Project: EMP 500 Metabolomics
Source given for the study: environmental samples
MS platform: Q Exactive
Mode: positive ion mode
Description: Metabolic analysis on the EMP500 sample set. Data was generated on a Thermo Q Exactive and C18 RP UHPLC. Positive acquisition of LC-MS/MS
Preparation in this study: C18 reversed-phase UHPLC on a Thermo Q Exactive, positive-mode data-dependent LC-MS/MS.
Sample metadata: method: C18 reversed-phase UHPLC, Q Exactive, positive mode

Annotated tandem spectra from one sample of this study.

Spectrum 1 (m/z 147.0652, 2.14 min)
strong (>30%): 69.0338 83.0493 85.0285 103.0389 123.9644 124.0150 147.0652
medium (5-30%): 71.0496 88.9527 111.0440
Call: The ion is C6H11O4+.
Annotated peaks: 69.0338 C4H5O+ | 71.0496 C4H7O+ | 83.0493 C5H7O+ | 85.0285 C4H5O2+ | 103.0389 C4H7O3+ | 111.0440 C6H7O2+ | 147.0652 C6H11O4+ (precursor)
Candidates, with the chance of each: Isosorbide, OC1COC2C(O)COC12 as [M+H]+, p=0.21 | 1,5-anhydro-glucitol, OCC1OCC(O)C(O)C1O as [M+H-H2O]+, p=0.08 | Arabino-2-deoxyhexose, OCC1OC(O)CC(O)C1O as [M+H-H2O]+, p=0.07 | 2-[(1R)-1,2-dihydroxyethyl]oxolane-3,4-diol, OCC(O)C1OCC(O)C1O as [M+H-H2O]+, p=0.05 | 5-[(1R)-1,2-dihydroxyethyl]oxolane-2,4-diol, OCC(O)C1OC(O)CC1O as [M+H-H2O]+, p=0.03 | other, p=0.56

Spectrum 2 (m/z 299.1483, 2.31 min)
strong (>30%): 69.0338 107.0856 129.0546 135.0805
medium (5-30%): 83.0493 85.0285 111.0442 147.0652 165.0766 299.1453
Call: C15H23O6+; most likely C15H22O6 as [M+H]+. No structure assigned.
Annotated peaks: 69.0338 C4H5O+ | 83.0493 C5H7O+ | 85.0285 C4H5O2+ | 107.0856 C8H11+ | 111.0442 C6H7O2+ | 129.0546 C6H9O3+ | 135.0805 C9H11O+ | 147.0652 C6H11O4+ | 165.0766 C6H13O5+
Candidates for C15H22O6 [M+H]+, with the chance of each: Cc1ccc(C2OCC(O)C(C(O)C(O)CO)O2)cc1C, p=0.14 | Cc1ccc(C2OC(CO)C(O)C(C(O)CO)O2)cc1C, p=0.11 | Cc1ccc(C2OCC(O)C(C(O)C(O)CO)O2)c(C)c1, p=0.05 | other, p=0.70

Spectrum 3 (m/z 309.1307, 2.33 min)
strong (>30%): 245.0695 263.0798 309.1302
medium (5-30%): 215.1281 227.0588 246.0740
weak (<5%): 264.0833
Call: Unassigned.

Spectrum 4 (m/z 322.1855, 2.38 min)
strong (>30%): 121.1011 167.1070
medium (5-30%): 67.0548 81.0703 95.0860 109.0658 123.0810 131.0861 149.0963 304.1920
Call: C14H28NO7+; most likely C14H24O7 as [M+NH4]+. No structure assigned.
Annotated peaks: 67.0548 C5H7+ | 81.0703 C6H9+ | 95.0860 C7H11+ | 109.0658 C7H9O+ | 121.1011 C9H13+ | 123.0810 C8H11O+ | 131.0861 C10H11+ | 149.0963 C10H13O+ | 167.1070 C10H15O2+
Candidates for C14H24O7 [M+NH4]+, with the chance of each: CC(=O)OCC(O)C1(C)CCC(C(C)(O)COC(C)=O)O1, p=0.29 | CC(=O)OCC(C)(O)C1CCC(C(C)(O)COC(C)=O)O1, p=0.14 | other, p=0.57

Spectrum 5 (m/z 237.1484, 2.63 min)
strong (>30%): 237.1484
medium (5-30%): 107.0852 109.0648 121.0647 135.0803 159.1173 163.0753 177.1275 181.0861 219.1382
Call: C14H21O3+; most likely C14H20O3 as [M+H]+. No structure assigned.
Annotated peaks: 107.0852 C8H11+ | 109.0648 C7H9O+ | 121.0647 C8H9O+ | 135.0803 C9H11O+ | 159.1173 C12H15+ | 163.0753 C10H11O2+ | 177.1275 C12H17O+ | 181.0861 C10H13O3+ | 219.1382 C14H19O2+ | 237.1484 C14H21O3+ (precursor)

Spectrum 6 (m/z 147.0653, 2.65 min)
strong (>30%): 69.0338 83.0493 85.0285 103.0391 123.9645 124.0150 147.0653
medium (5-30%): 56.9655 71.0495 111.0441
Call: The ion is C6H11O4+.
Annotated peaks: 69.0338 C4H5O+ | 71.0495 C4H7O+ | 83.0493 C5H7O+ | 85.0285 C4H5O2+ | 103.0391 C4H7O3+ | 111.0441 C6H7O2+ | 147.0653 C6H11O4+ (precursor)
Candidates, with the chance of each: Isosorbide, OC1COC2C(O)COC12 as [M+H]+, p=0.21 | 1,5-anhydro-glucitol, OCC1OCC(O)C(O)C1O as [M+H-H2O]+, p=0.08 | Arabino-2-deoxyhexose, OCC1OC(O)CC(O)C1O as [M+H-H2O]+, p=0.07 | 2-[(1R)-1,2-dihydroxyethyl]oxolane-3,4-diol, OCC(O)C1OCC(O)C1O as [M+H-H2O]+, p=0.05 | 5-[(1R)-1,2-dihydroxyethyl]oxolane-2,4-diol, OCC(O)C1OC(O)CC1O as [M+H-H2O]+, p=0.03 | other, p=0.56

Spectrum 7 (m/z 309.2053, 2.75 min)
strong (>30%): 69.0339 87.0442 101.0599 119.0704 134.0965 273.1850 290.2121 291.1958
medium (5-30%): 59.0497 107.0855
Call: The ion is C18H29O4+.
Annotated peaks: 59.0497 C3H7O+ | 69.0339 C4H5O+ | 87.0442 C4H7O2+ | 101.0599 C5H9O2+ | 107.0855 C8H11+ | 119.0704 C5H11O3+ | 273.1850 C18H25O2+ | 291.1958 C18H27O3+

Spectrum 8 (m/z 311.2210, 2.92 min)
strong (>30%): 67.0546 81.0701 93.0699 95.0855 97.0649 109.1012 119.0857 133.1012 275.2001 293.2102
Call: The ion is C18H31O4+.
Annotated peaks: 67.0546 C5H7+ | 81.0701 C6H9+ | 93.0699 C7H9+ | 95.0855 C7H11+ | 97.0649 C6H9O+ | 109.1012 C8H13+ | 119.0857 C9H11+ | 133.1012 C10H13+ | 275.2001 C18H27O2+ | 293.2102 C18H29O3+
